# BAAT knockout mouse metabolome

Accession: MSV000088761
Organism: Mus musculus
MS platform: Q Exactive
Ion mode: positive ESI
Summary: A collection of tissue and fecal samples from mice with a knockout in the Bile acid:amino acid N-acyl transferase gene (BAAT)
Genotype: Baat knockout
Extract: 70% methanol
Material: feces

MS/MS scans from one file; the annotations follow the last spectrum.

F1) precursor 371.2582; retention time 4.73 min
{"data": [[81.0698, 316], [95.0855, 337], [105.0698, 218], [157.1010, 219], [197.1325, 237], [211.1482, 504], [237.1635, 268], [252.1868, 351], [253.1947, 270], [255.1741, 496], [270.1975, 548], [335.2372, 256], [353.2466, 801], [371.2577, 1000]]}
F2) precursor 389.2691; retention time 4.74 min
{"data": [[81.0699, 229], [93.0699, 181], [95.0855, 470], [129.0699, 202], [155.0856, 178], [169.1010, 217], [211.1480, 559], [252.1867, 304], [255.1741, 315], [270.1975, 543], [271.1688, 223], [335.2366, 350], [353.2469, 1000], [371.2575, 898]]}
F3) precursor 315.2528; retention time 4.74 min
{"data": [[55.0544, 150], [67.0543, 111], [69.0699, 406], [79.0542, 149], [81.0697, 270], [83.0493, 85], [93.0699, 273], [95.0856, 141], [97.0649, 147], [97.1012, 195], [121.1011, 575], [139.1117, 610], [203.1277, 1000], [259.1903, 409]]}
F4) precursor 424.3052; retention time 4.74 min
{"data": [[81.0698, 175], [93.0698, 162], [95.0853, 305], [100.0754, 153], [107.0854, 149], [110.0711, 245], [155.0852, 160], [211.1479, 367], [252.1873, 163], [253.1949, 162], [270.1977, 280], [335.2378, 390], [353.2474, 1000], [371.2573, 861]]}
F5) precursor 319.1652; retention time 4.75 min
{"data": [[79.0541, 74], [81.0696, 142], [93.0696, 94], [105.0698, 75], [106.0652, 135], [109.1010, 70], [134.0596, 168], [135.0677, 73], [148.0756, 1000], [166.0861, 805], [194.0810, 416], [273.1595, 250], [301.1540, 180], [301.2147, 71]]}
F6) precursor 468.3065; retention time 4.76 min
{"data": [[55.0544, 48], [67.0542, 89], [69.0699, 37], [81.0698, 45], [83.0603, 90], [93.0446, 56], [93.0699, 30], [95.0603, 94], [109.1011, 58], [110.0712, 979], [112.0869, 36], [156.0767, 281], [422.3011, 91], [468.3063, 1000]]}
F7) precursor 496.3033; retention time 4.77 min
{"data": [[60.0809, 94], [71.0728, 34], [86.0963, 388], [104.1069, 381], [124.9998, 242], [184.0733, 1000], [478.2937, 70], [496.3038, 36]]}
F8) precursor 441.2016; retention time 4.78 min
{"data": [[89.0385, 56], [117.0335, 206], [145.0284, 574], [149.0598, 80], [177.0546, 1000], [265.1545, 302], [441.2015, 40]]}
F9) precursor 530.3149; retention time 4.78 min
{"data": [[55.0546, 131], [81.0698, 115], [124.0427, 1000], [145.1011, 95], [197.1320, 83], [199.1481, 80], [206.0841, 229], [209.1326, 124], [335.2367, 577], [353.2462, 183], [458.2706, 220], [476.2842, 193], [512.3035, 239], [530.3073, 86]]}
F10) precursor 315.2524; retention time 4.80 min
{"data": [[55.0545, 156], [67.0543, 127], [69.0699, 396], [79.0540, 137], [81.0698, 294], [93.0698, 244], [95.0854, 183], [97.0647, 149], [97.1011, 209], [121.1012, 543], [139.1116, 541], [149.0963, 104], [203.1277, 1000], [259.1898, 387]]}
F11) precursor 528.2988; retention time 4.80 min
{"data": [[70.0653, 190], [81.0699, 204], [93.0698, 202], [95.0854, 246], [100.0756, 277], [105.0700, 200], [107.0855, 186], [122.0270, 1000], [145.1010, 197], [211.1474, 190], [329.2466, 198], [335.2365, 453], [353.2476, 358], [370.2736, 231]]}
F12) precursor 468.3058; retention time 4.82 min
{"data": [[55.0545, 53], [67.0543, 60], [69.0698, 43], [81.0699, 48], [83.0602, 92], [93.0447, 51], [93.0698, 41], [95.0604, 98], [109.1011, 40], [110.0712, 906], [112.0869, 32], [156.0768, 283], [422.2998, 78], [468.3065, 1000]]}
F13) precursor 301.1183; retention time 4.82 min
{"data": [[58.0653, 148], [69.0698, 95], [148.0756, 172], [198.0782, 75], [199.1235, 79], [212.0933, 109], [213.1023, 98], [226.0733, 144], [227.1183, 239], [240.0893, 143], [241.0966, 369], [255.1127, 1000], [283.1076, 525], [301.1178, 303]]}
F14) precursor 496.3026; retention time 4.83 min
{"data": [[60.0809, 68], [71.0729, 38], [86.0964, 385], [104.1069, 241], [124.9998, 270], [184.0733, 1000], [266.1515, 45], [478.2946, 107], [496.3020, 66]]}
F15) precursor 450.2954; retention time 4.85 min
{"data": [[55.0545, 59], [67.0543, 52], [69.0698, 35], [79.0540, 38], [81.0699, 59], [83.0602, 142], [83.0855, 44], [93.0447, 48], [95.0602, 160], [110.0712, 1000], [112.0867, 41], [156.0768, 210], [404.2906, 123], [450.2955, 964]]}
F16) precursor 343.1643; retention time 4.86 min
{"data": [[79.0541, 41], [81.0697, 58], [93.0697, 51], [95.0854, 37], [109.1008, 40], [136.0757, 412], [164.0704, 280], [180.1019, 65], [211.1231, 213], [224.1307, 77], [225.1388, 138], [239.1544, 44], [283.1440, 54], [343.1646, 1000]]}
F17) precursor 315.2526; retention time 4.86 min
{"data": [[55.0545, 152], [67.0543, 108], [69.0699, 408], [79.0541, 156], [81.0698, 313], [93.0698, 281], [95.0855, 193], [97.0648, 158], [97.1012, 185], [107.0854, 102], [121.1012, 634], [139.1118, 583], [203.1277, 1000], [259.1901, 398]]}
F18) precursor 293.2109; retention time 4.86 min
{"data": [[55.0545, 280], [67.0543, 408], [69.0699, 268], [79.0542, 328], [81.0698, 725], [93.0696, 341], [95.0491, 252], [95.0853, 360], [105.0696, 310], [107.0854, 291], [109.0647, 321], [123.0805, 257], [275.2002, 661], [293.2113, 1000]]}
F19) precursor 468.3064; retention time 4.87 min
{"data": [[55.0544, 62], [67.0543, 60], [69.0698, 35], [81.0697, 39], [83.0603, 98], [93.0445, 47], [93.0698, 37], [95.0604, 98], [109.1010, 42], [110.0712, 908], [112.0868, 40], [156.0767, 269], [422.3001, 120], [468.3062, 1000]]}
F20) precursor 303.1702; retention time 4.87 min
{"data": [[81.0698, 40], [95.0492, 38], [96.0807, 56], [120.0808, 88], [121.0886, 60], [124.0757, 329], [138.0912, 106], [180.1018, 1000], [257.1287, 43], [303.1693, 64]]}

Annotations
F1 (371.2582): Composition C24H35O3+; not identified further. Possibly formed in the source. Estimated probability 0.99.
Annotated peaks: 371.2577: C24H35O3+ precursor | 353.2466: C24H33O2+ | 335.2372: C24H31O+ | 270.1975: C19H26O+• | 255.1741: C18H23O+ | 253.1947: C19H25+ | 252.1868: C19H24+• | 237.1635: C18H21+ | 211.1482: C16H19+ | 197.1325: C15H17+ | 157.1010: C12H13+ | 105.0698: C8H9+ | 95.0855: C7H11+ | 81.0698: C6H9+
F2 (389.2691): Composition C24H37O4+; not identified further. Likely class: Steroids and steroid derivatives.
Annotated peaks: 371.2575: C24H35O3+ | 353.2469: C24H33O2+ | 335.2366: C24H31O+ | 271.1688: C18H23O2+ | 270.1975: C19H26O+• | 255.1741: C18H23O+ | 252.1867: C19H24+• | 211.1480: C16H19+ | 169.1010: C13H13+ | 155.0856: C12H11+ | 129.0699: C10H9+ | 95.0855: C7H11+ | 93.0699: C7H9+ | 81.0699: C6H9+
F3 (315.2528): Level 2: Dibutyl sebacate | C18H34O4 | [M+H]+ | CCCCOC(=O)CCCCCCCCC(=O)OCCCC.
Annotated peaks: 259.1903: C14H27O4+ (piece *OC(=O)CCCCCCCCC(=O)OCCCC) | 203.1277: C10H19O4+ | 139.1117: C9H15O+ | 121.1011: C9H13+ | 97.1012: C7H13+ | 97.0649: C6H9O+ | 95.0856: C7H11+ | 93.0699: C7H9+ | 83.0493: C5H7O+ | 81.0697: C6H9+ | 79.0542: C6H7+ | 69.0699: C5H9+ | 67.0543: C5H7+ | 55.0544: C4H7+
F4 (424.3052): Composition C24H42NO5+; not identified further. Estimated probability 0.99.
Annotated peaks: 371.2573: C24H35O3+ | 353.2474: C24H33O2+ | 335.2378: C24H31O+ | 211.1479: C16H19+ | 155.0852: C12H11+ | 107.0854: C8H11+ | 95.0853: C7H11+ | 93.0698: C7H9+ | 81.0698: C6H9+
F5 (319.1652): C17H23N2O4+; most likely C17H22N2O4 as [M+H]+. No structure assigned. Estimated probability 0.89.
Annotated peaks: 301.1540: C17H21N2O3+ | 273.1595: C16H21N2O2+ | 194.0810: C10H12NO3+ | 166.0861: C9H12NO2+ | 148.0756: C9H10NO+ | 134.0596: C8H8NO+ | 109.1010: C8H13+ | 106.0652: C7H8N+ | 105.0698: C8H9+ | 93.0696: C7H9+ | 81.0696: C6H9+ | 79.0541: C6H7+
F6 (468.3065): C24H42N3O6+; most likely C24H41N3O6 as [M+H]+. No structure assigned.
Annotated peaks: 468.3063: C24H42N3O6+ precursor | 422.3011: C23H40N3O4+ | 156.0767: C6H10N3O2+ | 110.0712: C5H8N3+ | 109.1011: C8H13+ | 95.0603: C5H7N2+ | 93.0446: C5H5N2+ | 83.0603: C4H7N2+ | 81.0698: C6H9+ | 67.0542: C5H7+ | 55.0544: C4H7+
F7 (496.3033): [M+H]+ of PC 15:0, C23H46NO8P. Estimated probability 0.95.
Annotated peaks: 496.3038: C23H47NO8P+ precursor | 478.2937: C23H45NO7P+ | 184.0733: C5H15NO4P+ | 124.9998: C2H6O4P+ | 104.1069: C5H14NO+ | 86.0963: C5H12N+ | 60.0809: C3H10N+
F8 (441.2016): C24H28N2O6, [M+H]+: Diferuloyl putrescine or an isomer (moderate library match). COc1cc(C=CC(=O)NCCCCNC(=O)C=Cc2ccc(O)c(OC)c2)ccc1O.
Annotated peaks: 441.2015: C24H29N2O6+ precursor | 265.1545: C14H21N2O3+ | 177.0546: C10H9O3+ | 149.0598: C9H9O2+ | 145.0284: C9H5O2+ | 117.0335: C8H5O+
F9 (530.3149): C27H48NO7S+; most likely C27H47NO7S as [M+H]+. No structure assigned. Likely class: Steroids and steroid derivatives. Estimated probability 0.94.
Annotated peaks: 512.3035: C27H46NO6S+ | 458.2706: C27H40NO3S+ | 353.2462: C24H33O2+ | 335.2367: C24H31O+ | 209.1326: C16H17+ | 206.0841: C8H16NO3S+ | 199.1481: C15H19+ | 197.1320: C15H17+ | 145.1011: C11H13+ | 124.0427: C3H10NO2S+ | 81.0698: C6H9+ | 55.0546: C4H7+
F10 (315.2524): C18H34O4, seen as [M+H]+. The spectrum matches Dibutyl sebacate, CCCCOC(=O)CCCCCCCCC(=O)OCCCC (MSI level 2).
Annotated peaks: 259.1898: C14H27O4+ (piece *OC(=O)CCCCCCCCC(=O)OCCCC) | 203.1277: C10H19O4+ | 149.0963: C10H13O+ | 139.1116: C9H15O+ | 121.1012: C9H13+ | 97.1011: C7H13+ | 97.0647: C6H9O+ | 95.0854: C7H11+ | 93.0698: C7H9+ | 81.0698: C6H9+ | 79.0540: C6H7+ | 69.0699: C5H9+ | 67.0543: C5H7+ | 55.0545: C4H7+
F11 (528.2988): C27H46NO7S+; most likely C27H45NO7S as [M+H]+. No structure assigned. Estimated probability 0.97.
Annotated peaks: 370.2736: C24H36NO2+ | 353.2476: C24H33O2+ | 335.2365: C24H31O+ | 329.2466: C22H33O2+ | 211.1474: C16H19+ | 145.1010: C11H13+ | 122.0270: C3H8NO2S+ | 107.0855: C8H11+ | 105.0700: C8H9+ | 100.0756: C5H10NO+ | 95.0854: C7H11+ | 93.0698: C7H9+ | 81.0699: C6H9+ | 70.0653: C4H8N+
F12 (468.3058): C24H42N3O6+; most likely C24H41N3O6 as [M+H]+. No structure assigned.
Annotated peaks: 468.3065: C24H42N3O6+ precursor | 422.2998: C23H40N3O4+ | 156.0768: C6H10N3O2+ | 110.0712: C5H8N3+ | 109.1011: C8H13+ | 95.0604: C5H7N2+ | 93.0698: C7H9+ | 93.0447: C5H5N2+ | 83.0602: C4H7N2+ | 81.0699: C6H9+ | 69.0698: C5H9+ | 67.0543: C5H7+ | 55.0545: C4H7+
F13 (301.1183): C16H17N2O4+; most likely C16H16N2O4 as [M+H]+. No structure assigned. Estimated probability 0.86.
Annotated peaks: 301.1178: C16H17N2O4+ precursor | 283.1076: C16H15N2O3+ | 255.1127: C15H15N2O2+ | 241.0966: C14H13N2O2+ | 240.0893: C14H12N2O2+• | 227.1183: C14H15N2O+ | 226.0733: C13H10N2O2+• | 213.1023: C13H13N2O+ | 212.0933: C13H12N2O+• | 199.1235: C13H15N2+ | 148.0756: C9H10NO+ | 69.0698: C5H9+ | 58.0653: C3H8N+
F14 (496.3026): [M+H]+ of PC 15:0, C23H46NO8P.
Annotated peaks: 496.3020: C23H47NO8P+ precursor | 266.1515: C11H25NO4P+ | 184.0733: C5H15NO4P+ | 124.9998: C2H6O4P+ | 104.1069: C5H14NO+ | 86.0964: C5H12N+ | 60.0809: C3H10N+
F15 (450.2954): C24H40N3O5+; most likely C24H39N3O5 as [M+H]+. No structure assigned. Likely class: Carboxylic acids and derivatives.
Annotated peaks: 450.2955: C24H40N3O5+ precursor | 404.2906: C23H38N3O3+ | 156.0768: C6H10N3O2+ | 112.0867: C5H10N3+ | 110.0712: C5H8N3+ | 95.0602: C5H7N2+ | 93.0447: C5H5N2+ | 83.0855: C6H11+ | 83.0602: C4H7N2+ | 81.0699: C6H9+ | 67.0543: C5H7+ | 55.0545: C4H7+
F16 (343.1643): Composition C19H23N2O4+; not identified further. Possibly formed in the source.
Annotated peaks: 343.1646: C19H23N2O4+ precursor | 283.1440: C17H19N2O2+ | 239.1544: C16H19N2+ | 225.1388: C15H17N2+ | 224.1307: C15H16N2+• | 211.1231: C14H15N2+ | 180.1019: C10H14NO2+ | 164.0704: C9H10NO2+ | 136.0757: C8H10NO+ | 109.1008: C8H13+ | 95.0854: C7H11+ | 93.0697: C7H9+ | 81.0697: C6H9+ | 79.0541: C6H7+
F17 (315.2526): Neutral formula C18H34O4 ([M+H]+); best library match Dibutyl sebacate, SMILES CCCCOC(=O)CCCCCCCCC(=O)OCCCC.
Annotated peaks: 259.1901: C14H27O4+ (piece *OC(=O)CCCCCCCCC(=O)OCCCC) | 203.1277: C10H19O4+ | 139.1118: C9H15O+ | 121.1012: C9H13+ | 107.0854: C8H11+ | 97.1012: C7H13+ | 97.0648: C6H9O+ | 95.0855: C7H11+ | 93.0698: C7H9+ | 81.0698: C6H9+ | 79.0541: C6H7+ | 69.0699: C5H9+ | 67.0543: C5H7+ | 55.0545: C4H7+
F18 (293.2109): Composition C18H29O3+; not identified further. Estimated probability 1.00.
Annotated peaks: 293.2113: C18H29O3+ precursor | 275.2002: C18H27O2+ | 123.0805: C8H11O+ | 109.0647: C7H9O+ | 107.0854: C8H11+ | 105.0696: C8H9+ | 95.0853: C7H11+ | 95.0491: C6H7O+ | 93.0696: C7H9+ | 81.0698: C6H9+ | 79.0542: C6H7+ | 69.0699: C5H9+ | 67.0543: C5H7+ | 55.0545: C4H7+
F19 (468.3064): C24H42N3O6+; most likely C24H41N3O6 as [M+H]+. No structure assigned. Estimated probability 0.92.
Annotated peaks: 468.3062: C24H42N3O6+ precursor | 422.3001: C23H40N3O4+ | 156.0767: C6H10N3O2+ | 112.0868: C5H10N3+ | 110.0712: C5H8N3+ | 109.1010: C8H13+ | 95.0604: C5H7N2+ | 93.0698: C7H9+ | 93.0445: C5H5N2+ | 83.0603: C4H7N2+ | 81.0697: C6H9+ | 67.0543: C5H7+ | 55.0544: C4H7+
F20 (303.1702): Composition C17H23N2O3+; not identified further.
Annotated peaks: 303.1693: C17H23N2O3+ precursor | 257.1287: C15H17N2O2+ | 180.1018: C10H14NO2+ | 138.0912: C8H12NO+ | 124.0757: C7H10NO+ | 120.0808: C8H10N+ | 96.0807: C6H10N+ | 81.0698: C6H9+
